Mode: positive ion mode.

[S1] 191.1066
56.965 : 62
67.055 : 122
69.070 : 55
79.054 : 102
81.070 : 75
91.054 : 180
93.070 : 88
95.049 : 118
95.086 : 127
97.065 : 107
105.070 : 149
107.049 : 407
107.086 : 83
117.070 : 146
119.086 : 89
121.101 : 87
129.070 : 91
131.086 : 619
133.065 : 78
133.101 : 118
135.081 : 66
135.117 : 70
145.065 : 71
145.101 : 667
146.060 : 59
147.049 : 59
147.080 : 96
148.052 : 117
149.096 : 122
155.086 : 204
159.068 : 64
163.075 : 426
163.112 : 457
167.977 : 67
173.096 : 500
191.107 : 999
Composition C12H15O2+; not identified further. Possibly formed in the source. Confidence 1.00. Retention time: 152 s.
Assigned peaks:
m/z 191.107 C12H15O2+ precursor
m/z 173.096 C12H13O+ (loss of H2O)
m/z 163.112 C11H15O+ (loss of CO)
m/z 163.075 C10H11O2+ (loss of C2H4)
m/z 155.086 C12H11+ (loss of 2 H2O)
m/z 149.096 C10H13O+ (loss of C2H2O)
m/z 148.052 C9H8O2+•
m/z 147.080 C10H11O+ (loss of C2H4O)
m/z 145.101 C11H13+ (loss of CH2O2)
m/z 145.065 C10H9O+ (loss of C2H6O)
m/z 135.117 C10H15+ (loss of C2O2)
m/z 135.081 C9H11O+ (loss of C3H4O)
m/z 133.101 C10H13+ (loss of C2H2O2)
m/z 133.065 C9H9O+ (loss of C3H6O)
m/z 131.086 C10H11+ (loss of C2H4O2)
m/z 129.070 C10H9+ (loss of C2H6O2)
m/z 121.101 C9H13+ (loss of C3H2O2)
m/z 119.086 C9H11+ (loss of C3H4O2)
m/z 117.070 C9H9+ (loss of C3H6O2)
m/z 107.086 C8H11+ (loss of C4H4O2)
m/z 107.049 C7H7O+ (loss of C5H8O)
m/z 105.070 C8H9+ (loss of C4H6O2)
m/z 97.065 C6H9O+ (loss of C6H6O)
m/z 95.086 C7H11+ (loss of C5H4O2)
m/z 95.049 C6H7O+ (loss of C6H8O)
m/z 93.070 C7H9+ (loss of C5H6O2)
m/z 91.054 C7H7+ (loss of C5H8O2)
m/z 81.070 C6H9+ (loss of C6H6O2)
m/z 79.054 C6H7+ (loss of C6H8O2)
m/z 69.070 C5H9+ (loss of C7H6O2)
m/z 67.055 C5H7+ (loss of C7H8O2)

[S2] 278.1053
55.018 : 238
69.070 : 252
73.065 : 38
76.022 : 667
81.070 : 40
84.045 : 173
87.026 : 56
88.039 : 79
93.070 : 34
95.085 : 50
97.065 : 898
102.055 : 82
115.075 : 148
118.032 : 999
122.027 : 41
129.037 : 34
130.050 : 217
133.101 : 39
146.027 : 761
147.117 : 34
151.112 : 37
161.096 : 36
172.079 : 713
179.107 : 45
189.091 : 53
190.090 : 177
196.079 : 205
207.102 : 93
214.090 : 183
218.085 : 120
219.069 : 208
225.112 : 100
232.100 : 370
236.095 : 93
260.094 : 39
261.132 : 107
Likely formula C11H19NO5S ([M+H]+, ion C11H20NO5S+). Class: Carboxylic acids and derivatives. Confidence 1.00. Retention time: 151 s.
Assigned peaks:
m/z 236.095 C9H18NO4S+ (loss of C2H2O)
m/z 232.100 C10H18NO3S+ (loss of CH2O2)
m/z 219.069 C9H15O4S+ (loss of C2H5NO)
m/z 218.085 C9H16NO3S+ (loss of C2H4O2)
m/z 214.090 C10H16NO2S+ (loss of CH2O2 + H2O)
m/z 196.079 C10H14NOS+ (loss of CH6O4)
m/z 190.090 C8H16NO2S+ (loss of C3H4O3)
m/z 179.107 C11H15O2+ (loss of H5NO3S)
m/z 172.079 C8H14NOS+ (loss of C3H6O4)
m/z 146.027 C5H8NO2S+ (loss of C6H12O3)
m/z 130.050 C5H8NO3+ (loss of C6H12O2S)
m/z 122.027 C3H8NO2S+ (loss of C8H12O3)
m/z 118.032 C4H8NOS+ (loss of C7H12O4)
m/z 115.075 C6H11O2+ (loss of C5H9NO3S)
m/z 102.055 C4H8NO2+ (loss of C7H12O3S)
m/z 97.065 C6H9O+ (loss of C5H11NO4S)
m/z 95.085 C7H11+ (loss of C4H9NO5S)
m/z 88.039 C3H6NO2+ (loss of C8H14O3S)
m/z 87.026 C4H7S+ (loss of C7H13NO5)
m/z 84.045 C4H6NO+ (loss of C7H14O4S)
m/z 81.070 C6H9+ (loss of C5H11NO5S)
m/z 76.022 C2H6NS+
m/z 69.070 C5H9+
m/z 55.018 C3H3O+
Structure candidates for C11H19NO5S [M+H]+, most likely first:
6-(2-acetamido-2-carboxyethyl)sulfanylhexanoic acid, CC(=O)NC(CSCCCCCC(=O)O)C(=O)O (12%)
CCCC(CC(=O)O)SCC(NC(C)=O)C(=O)O (in silico) (12%)
none of these (76%)

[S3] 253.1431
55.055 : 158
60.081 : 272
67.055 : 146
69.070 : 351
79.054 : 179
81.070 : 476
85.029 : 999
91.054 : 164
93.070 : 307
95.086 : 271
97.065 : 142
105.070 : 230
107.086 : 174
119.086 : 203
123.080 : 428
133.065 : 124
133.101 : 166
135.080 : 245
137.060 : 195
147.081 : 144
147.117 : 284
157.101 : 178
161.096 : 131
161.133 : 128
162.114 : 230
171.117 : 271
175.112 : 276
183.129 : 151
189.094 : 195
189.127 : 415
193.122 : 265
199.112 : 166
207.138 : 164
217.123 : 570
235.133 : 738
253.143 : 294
Composition C14H21O4+; not identified further. Confidence 1.00. Retention time: 152 s.
Assigned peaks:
m/z 253.143 C14H21O4+ precursor
m/z 235.133 C14H19O3+ (loss of H2O)
m/z 217.123 C14H17O2+ (loss of 2 H2O)
m/z 207.138 C13H19O2+ (loss of CH2O2)
m/z 199.112 C14H15O+ (loss of 3 H2O)
m/z 193.122 C12H17O2+ (loss of C2H4O2)
m/z 189.127 C13H17O+ (loss of CH2O2 + H2O)
m/z 175.112 C12H15O+ (loss of C2H6O3)
m/z 171.117 C13H15+ (loss of CH6O4)
m/z 161.133 C12H17+ (loss of C2H4O4)
m/z 161.096 C11H13O+ (loss of C3H8O3)
m/z 157.101 C12H13+ (loss of C2H8O4)
m/z 147.117 C11H15+ (loss of C3H6O4)
m/z 147.081 C10H11O+ (loss of C4H10O3)
m/z 137.060 C8H9O2+ (loss of C6H12O2)
m/z 135.080 C9H11O+ (loss of C5H10O3)
m/z 133.101 C10H13+ (loss of C4H8O4)
m/z 133.065 C9H9O+ (loss of C5H12O3)
m/z 123.080 C8H11O+ (loss of C6H10O3)
m/z 119.086 C9H11+ (loss of C5H10O4)
m/z 107.086 C8H11+ (loss of C6H10O4)
m/z 105.070 C8H9+ (loss of C6H12O4)
m/z 97.065 C6H9O+ (loss of C8H12O3)
m/z 95.086 C7H11+ (loss of C7H10O4)
m/z 93.070 C7H9+ (loss of C7H12O4)
m/z 91.054 C7H7+ (loss of C7H14O4)
m/z 85.029 C4H5O2+ (loss of C10H16O2)
m/z 81.070 C6H9+ (loss of C8H12O4)
m/z 79.054 C6H7+ (loss of C8H14O4)
m/z 69.070 C5H9+ (loss of C9H12O4)
m/z 67.055 C5H7+ (loss of C9H14O4)
m/z 55.055 C4H7+ (loss of C10H14O4)

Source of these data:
Source: Homo sapiens
Instrument: Q Exactive
Method: C18 positive ESI, Q Exactive
Extract: methanol
Clinical group: healthy
Material: urine
Dataset: Amerindians UrbanizationGradient
MassIVE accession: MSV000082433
